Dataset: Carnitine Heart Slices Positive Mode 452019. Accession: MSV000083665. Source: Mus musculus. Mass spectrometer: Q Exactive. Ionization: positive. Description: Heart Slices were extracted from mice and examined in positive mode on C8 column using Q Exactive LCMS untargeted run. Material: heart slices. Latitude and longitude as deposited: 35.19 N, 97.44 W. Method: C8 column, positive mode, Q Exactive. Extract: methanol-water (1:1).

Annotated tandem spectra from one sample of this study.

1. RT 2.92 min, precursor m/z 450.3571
55.055, 5 "C4H7+" / 57.034, 3 / 60.081, 10 "C3H10N+" / 67.055, 6 "C5H7+" / 69.070, 6 "C5H9+" / 79.055, 3 / 81.070, 7 "C6H9+" / 83.086, 4 / 85.029, 100 "C4H5O2+" / 86.032, 4 / 86.097, 4 "C5H12N+" / 93.070, 2 / 95.086, 7 "C7H11+" / 97.102, 2 / 109.101, 2 / 125.000, 2 / 144.102, 3 / 184.073, 10 / 280.299, 2 / 311.257, 4 / 391.283, 3 / 450.357, 41 "C27H48NO4+ precursor"
-> acylcarnitine; CAR 20:3; C27H47NO4; [M+H]+. The chain is known only by its carbons and double bonds.

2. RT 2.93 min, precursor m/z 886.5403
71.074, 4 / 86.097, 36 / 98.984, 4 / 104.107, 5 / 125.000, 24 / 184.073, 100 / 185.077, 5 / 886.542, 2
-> Unknown.

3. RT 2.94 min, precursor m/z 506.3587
55.055, 3 / 56.050, 3 / 57.071, 8 "C4H9+" / 60.081, 8 "C3H10N+" / 65.039, 2 / 67.055, 4 "C5H7+" / 69.071, 4 / 71.074, 18 / 71.086, 5 "C5H11+" / 81.070, 5 "C6H9+" / 83.086, 2 / 85.102, 3 / 86.097, 100 "C5H12N+" / 87.100, 4 / 95.086, 6 "C7H11+" / 98.984, 10 "H4O4P+" / 104.107, 55 "C5H14NO+" / 109.102, 2 / 125.000, 42 "C2H6O4P+" / 137.000, 3 / 163.015, 20 "C5H8O4P+" / 181.026, 7 "C5H10O5P+" / 184.073, 31 "C5H15NO4P+" / 365.305, 4 "C23H41O3+ (loss of C3H12NO3P)" / 447.285, 2 / 462.268, 4 / 506.360, 84 "C26H53NO6P+ precursor"
-> C26H53NO6P+; most likely C26H52NO6P as [M+H]+. No structure assigned. Class: Glycerophospholipids. (p = 0.92)

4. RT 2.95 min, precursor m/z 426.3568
60.081, 8 "C3H10N+" / 73.029, 3 / 83.086, 2 / 85.029, 100 "C4H5O2+" / 86.032, 4 / 144.102, 2 / 184.073, 3 / 367.284, 5 "C22H39O4+ (loss of C3H9N)" / 424.342, 4 / 426.357, 39 "C25H48NO4+ precursor"
-> The ion is C25H48NO4+. Class: Fatty Acyls. (p = 1.00)

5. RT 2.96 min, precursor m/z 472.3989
57.034, 2 / 60.082, 11 "C3H10N+" / 69.071, 2 / 85.029, 100 "C4H5O2+" / 86.032, 5 / 144.102, 3 / 145.049, 2 / 184.073, 4 / 472.399, 45 "C27H54NO5+ precursor"
-> Level 3: CAR 20:0;O | C27H53NO5 | [M+H]+.

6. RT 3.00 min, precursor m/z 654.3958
57.071, 6 "C4H9+" / 60.081, 7 "C3H10N+" / 67.055, 3 / 71.074, 4 / 71.086, 5 "C5H11+" / 81.034, 30 "C5H5O+" / 81.070, 3 / 85.102, 2 / 86.097, 33 "C5H12N+" / 87.100, 3 / 95.086, 4 / 98.984, 4 / 104.107, 4 / 125.000, 21 "C2H6O4P+" / 184.073, 100 "C5H15NO4P+" / 185.077, 8 / 186.078, 2 / 341.305, 2 / 463.341, 27 "C28H47O5+ (loss of C3H14NO6P)" / 464.345, 7 / 515.372, 2 / 652.421, 2
-> The ion is C31H61NO11P+. Another ion of the same compound would help confirm this. (p = 0.93)

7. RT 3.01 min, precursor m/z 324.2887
55.055, 12 "C4H7+" / 57.071, 8 "C4H9+" / 62.061, 100 "C2H8NO+" / 67.055, 25 "C5H7+" / 69.071, 13 "C5H9+" / 71.086, 9 "C5H11+" / 79.055, 13 "C6H7+" / 81.070, 30 "C6H9+" / 83.086, 7 "C6H11+" / 85.029, 9 "C4H5O2+" / 91.055, 11 "C7H7+" / 93.070, 14 "C7H9+" / 95.086, 23 "C7H11+" / 97.102, 6 "C7H13+" / 99.081, 5 "C6H11O+" / 105.070, 7 "C8H9+" / 107.086, 9 "C8H11+" / 109.101, 9 "C8H13+" / 117.070, 5 "C9H9+" / 119.086, 6 "C9H11+" / 121.101, 6 "C9H13+" / 123.117, 4 "C9H15+" / 125.096, 4 / 131.086, 5 "C10H11+ (loss of C10H27NO2)" / 133.101, 6 "C10H13+ (loss of C10H25NO2)" / 135.117, 4 "C10H15+ (loss of C10H23NO2)" / 143.085, 5 "C11H11+ (loss of C9H27NO2)" / 169.101, 5 / 186.222, 4 "C12H28N+ (loss of C8H10O2)" / 207.174, 6 "C14H23O+ (loss of C6H15NO)" / 293.211, 40 / 294.213, 4 / 305.246, 5 / 307.227, 4 / 307.263, 5 "C20H35O2+ (loss of NH3)" / 324.289, 21 "C20H38NO2+ precursor"
-> [M+H]+ of NAE 18:2, C20H37NO2 (rule-based lipid annotation).

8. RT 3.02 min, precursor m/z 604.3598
53.039, 3 / 55.055, 4 "C4H7+" / 57.071, 17 "C4H9+" / 60.081, 7 "C3H10N+" / 67.055, 9 "C5H7+" / 69.070, 5 "C5H9+" / 71.074, 3 / 71.086, 13 "C5H11+" / 79.055, 6 "C6H7+" / 81.034, 88 "C5H5O+" / 81.070, 13 "C6H9+" / 82.037, 4 / 83.086, 4 "C6H11+" / 85.029, 2 / 85.102, 7 "C6H13+" / 86.097, 34 "C5H12N+" / 91.055, 3 / 93.070, 3 / 95.050, 3 / 95.086, 11 "C7H11+" / 97.101, 4 / 98.984, 6 "H4O4P+" / 104.107, 7 "C5H14NO+" / 109.065, 5 "C7H9O+" / 109.101, 5 "C8H13+" / 123.044, 2 / 123.117, 2 / 125.000, 22 "C2H6O4P+" / 155.010, 3 / 184.073, 100 "C5H15NO4P+" / 185.077, 3 / 197.081, 3 / 463.341, 77 "C28H47O5+ (loss of C2H8NO4P)" / 464.345, 23 / 465.347, 3
-> The ion is C30H55NO9P+. Another ion of the same compound would help confirm this. (p = 0.91)

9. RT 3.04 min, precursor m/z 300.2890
55.055, 5 "C4H7+" / 57.071, 17 "C4H9+" / 62.061, 100 "C2H8NO+" / 67.055, 7 "C5H7+" / 69.071, 7 "C5H9+" / 71.086, 13 "C5H11+" / 79.055, 3 / 81.070, 9 "C6H9+" / 83.086, 5 "C6H11+" / 85.102, 5 "C6H13+" / 91.055, 3 / 93.070, 3 / 95.086, 10 "C7H11+" / 97.102, 3 "C7H13+" / 107.086, 2 / 109.101, 6 "C8H13+ (loss of C10H25NO2)" / 117.070, 3 / 129.070, 2 / 131.086, 2 / 145.101, 2 / 282.279, 12 "C18H36NO+ (loss of H2O)" / 283.260, 9 / 300.289, 28 "C18H38NO2+ precursor"
-> Neutral formula C18H37NO2 ([M+H]+); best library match Palmitoylethanolamide, SMILES CCCCCCCCCCCCCCCC(=O)NCCO. Branching and double-bond position are not determined by this spectrum. Belongs to Organic acids and derivatives / Carboximidic acids and derivatives.

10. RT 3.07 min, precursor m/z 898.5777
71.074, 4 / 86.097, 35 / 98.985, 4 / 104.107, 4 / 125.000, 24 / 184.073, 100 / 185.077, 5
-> Unassigned.

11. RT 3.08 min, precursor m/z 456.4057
57.034, 3 / 57.071, 4 "C4H9+" / 60.082, 10 "C3H10N+" / 71.086, 2 / 85.029, 100 "C4H5O2+" / 86.032, 4 / 86.097, 5 "C5H12N+" / 95.086, 2 / 125.000, 2 / 144.102, 2 / 184.073, 8 / 314.277, 5 / 397.332, 3 / 456.405, 38 "C27H54NO4+ precursor"
-> CAR 20:0, C27H53NO4, [M+H]+; acylcarnitine by its class-specific fragments.

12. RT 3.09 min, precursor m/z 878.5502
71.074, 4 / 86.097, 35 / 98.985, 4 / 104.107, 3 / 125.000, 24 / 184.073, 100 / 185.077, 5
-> No annotation.

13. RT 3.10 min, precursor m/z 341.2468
55.055, 22 "C4H7+" / 57.034, 24 "C3H5O+" / 57.071, 100 "C4H9+" / 67.055, 30 "C5H7+" / 69.071, 25 "C5H9+" / 71.086, 58 "C5H11+" / 79.055, 11 "C6H7+" / 81.070, 35 "C6H9+" / 83.086, 19 "C6H11+" / 85.029, 7 "C4H5O2+" / 85.102, 31 "C6H13+" / 91.055, 19 "C7H7+" / 93.070, 16 "C7H9+" / 95.086, 41 "C7H11+" / 97.102, 13 "C7H13+" / 105.070, 12 "C8H9+" / 107.086, 7 "C8H11+" / 109.101, 18 "C8H13+" / 111.117, 6 "C8H15+" / 117.070, 18 "C9H9+" / 119.086, 10 "C9H11+" / 121.101, 7 "C9H13+" / 123.117, 7 "C9H15+" / 129.070, 12 "C10H9+" / 131.086, 14 "C10H11+" / 133.101, 7 "C10H13+" / 143.086, 11 "C11H11+ (loss of C12H22O2)" / 145.101, 11 "C11H13+ (loss of C12H20O2)" / 157.101, 9 "C12H13+ (loss of C11H20O2)" / 159.117, 7 "C12H15+ (loss of C11H18O2)" / 169.101, 6 "C13H13+ (loss of C10H20O2)" / 171.117, 8 "C13H15+ (loss of C10H18O2)" / 185.133, 6 "C14H17+ (loss of C9H16O2)" / 309.221, 8 "C22H29O+ (loss of CH4O)" / 339.289, 5 / 341.247, 28 "C23H33O2+ precursor"
-> Tentative composition C23H33O2+. May be an in-source fragment. (p = 0.57)

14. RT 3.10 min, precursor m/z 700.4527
60.081, 7 "C3H10N+" / 71.074, 3 / 86.097, 34 "C5H12N+" / 98.984, 3 / 104.107, 4 / 125.000, 22 / 184.073, 100 / 185.077, 6 / 700.453, 3 "C35H68NNaO9P+ precursor"
-> The ion is C35H68NNaO9P+. Class: Glycerophospholipids. Another ion of the same compound would help confirm this. (p = 0.92)

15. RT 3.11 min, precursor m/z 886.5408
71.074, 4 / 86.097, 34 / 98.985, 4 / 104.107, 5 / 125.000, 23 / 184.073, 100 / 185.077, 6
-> Unknown.

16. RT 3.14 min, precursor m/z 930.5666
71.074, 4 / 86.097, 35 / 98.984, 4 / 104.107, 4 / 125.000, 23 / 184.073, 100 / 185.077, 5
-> Unassigned.

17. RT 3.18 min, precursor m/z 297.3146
55.055, 55 "C4H7+" / 57.071, 56 "C4H9+" / 67.055, 21 "C5H7+" / 69.071, 100 "C5H9+" / 70.074, 6 / 71.086, 33 "C5H11+" / 79.055, 8 / 81.070, 34 "C6H9+" / 82.074, 2 / 83.086, 61 "C6H11+" / 84.089, 3 / 85.102, 20 "C6H13+" / 91.055, 20 / 93.070, 11 / 95.086, 26 "C7H11+" / 97.065, 3 / 97.102, 73 "C7H13+" / 98.105, 5 / 99.081, 5 "C6H11O+ (loss of C14H30)" / 107.086, 10 / 109.101, 14 "C8H13+ (loss of C12H28O)" / 111.081, 3 / 111.117, 34 "C8H15+ (loss of C12H26O)" / 113.096, 5 "C7H13O+ (loss of C13H28)" / 119.086, 5 / 121.101, 9 / 123.117, 7 "C9H15+ (loss of C11H26O)" / 125.133, 9 "C9H17+ (loss of C11H24O)" / 135.117, 8 / 149.133, 3 / 193.101, 3 / 219.116, 3 / 247.243, 5 / 256.263, 14 / 278.219, 8 / 279.231, 8
-> The ion is C20H41O+. (p = 1.00).
Chance of each structure for C20H40O [M+H]+: phytol, CC(=CCO)CCCC(C)CCCC(C)CCCC(C)C, p=0.30; other, p=0.70

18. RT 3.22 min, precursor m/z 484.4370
57.034, 4 "C3H5O+" / 57.071, 15 "C4H9+" / 58.074, 2 / 60.081, 10 "C3H10N+" / 62.061, 12 "C2H8NO+" / 67.055, 3 / 69.071, 3 / 71.086, 9 "C5H11+" / 81.070, 3 / 85.029, 100 "C4H5O2+" / 85.102, 5 "C6H13+" / 86.032, 4 / 86.097, 4 / 91.055, 2 / 95.086, 5 "C7H11+" / 98.984, 4 / 104.107, 3 / 133.101, 4 "C10H13+" / 144.102, 3 / 155.011, 2 / 184.073, 5 / 311.312, 5 / 341.304, 8 / 342.308, 51 / 343.311, 7 / 422.275, 2 / 484.436, 45 "C29H58NO4+ precursor"
-> Level 3: CAR 22:0 | C29H57NO4 | [M+H]+. The spectrum gives chain length, not branching or attachment site.
